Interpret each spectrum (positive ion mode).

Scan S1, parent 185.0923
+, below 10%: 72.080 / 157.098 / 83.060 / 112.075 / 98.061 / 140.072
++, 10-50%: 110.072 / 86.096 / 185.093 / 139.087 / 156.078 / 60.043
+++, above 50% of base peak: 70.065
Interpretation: Likely formula C8H12N2O3 ([M+H]+, ion C8H13N2O3+). Likely class: Carboxylic acids and derivatives. Retention 153 s.
Ranked candidates for C8H12N2O3 [M+H]+: O=C1NC(CO)C(=O)N2CCCC12 (0.35); O=C1C(CO)NC(=O)N2CCCC12 (0.08); something else (0.57)
Peak formulas, by exact mass: 70.065 = C4H8N+; 83.060 = C4H7N2+; 86.096 = C5H12N+ (loss of C3HNO3); 98.061 = C5H8NO+ (loss of C3H5NO2); 139.087 = C7H11N2O+ (loss of CH2O2); 140.072 = C7H10NO2+ (loss of CH3NO); 157.098 = C7H13N2O2+ (loss of CO); 185.093 = C8H13N2O3+ (precursor)

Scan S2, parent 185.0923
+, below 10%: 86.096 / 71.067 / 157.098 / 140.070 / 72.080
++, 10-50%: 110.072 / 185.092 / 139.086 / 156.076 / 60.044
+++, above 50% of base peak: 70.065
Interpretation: Likely formula C8H12N2O3 ([M+H]+, ion C8H13N2O3+). Likely class: Carboxylic acids and derivatives. Retention 153 s.
Ranked candidates for C8H12N2O3 [M+H]+: O=C1NC(CO)C(=O)N2CCCC12 (0.35); O=C1C(CO)NC(=O)N2CCCC12 (0.08); something else (0.57)
Peak formulas, by exact mass: 60.044 = C2H6NO+; 70.065 = C4H8N+; 72.080 = C4H10N+; 86.096 = C5H12N+ (loss of C3HNO3); 139.086 = C7H11N2O+ (loss of CH2O2); 140.070 = C7H10NO2+ (loss of CH3NO); 157.098 = C7H13N2O2+ (loss of CO); 185.092 = C8H13N2O3+ (precursor)

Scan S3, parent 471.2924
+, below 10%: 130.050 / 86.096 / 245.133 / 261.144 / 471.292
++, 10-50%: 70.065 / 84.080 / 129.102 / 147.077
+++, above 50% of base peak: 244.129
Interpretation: Likely formula C21H38N6O6 ([M+H]+, ion C21H39N6O6+). Likely class: Carboxylic acids and derivatives. Retention 154 s.
Ranked candidates for C21H38N6O6 [M+H]+: CC(C)C(NC(=O)C(N)CCCCN)C(=O)N1CCCC1C(=O)NC(CCC(N)=O)C(=O)O (in silico) (0.20); something else (0.80)
Peak formulas, by exact mass: 70.065 = C4H8N+; 84.080 = C5H10N+; 86.096 = C5H12N+; 129.102 = C6H13N2O+; 130.050 = C5H8NO3+; 147.077 = C5H11N2O3+; 244.129 = C10H18N3O4+; 261.144 = C11H21N2O5+; 471.292 = C21H39N6O6+ (precursor)

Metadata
Sample origin: Pseudomonas aeruginosa
Acquired on: timsTOF Pro
Medium: LB medium
Time: grown to OD600 about 2
Strain: isolate CH2860
Method: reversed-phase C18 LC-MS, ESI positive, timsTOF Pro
Extract: methanol
Material: bacterial cell pellet
Study: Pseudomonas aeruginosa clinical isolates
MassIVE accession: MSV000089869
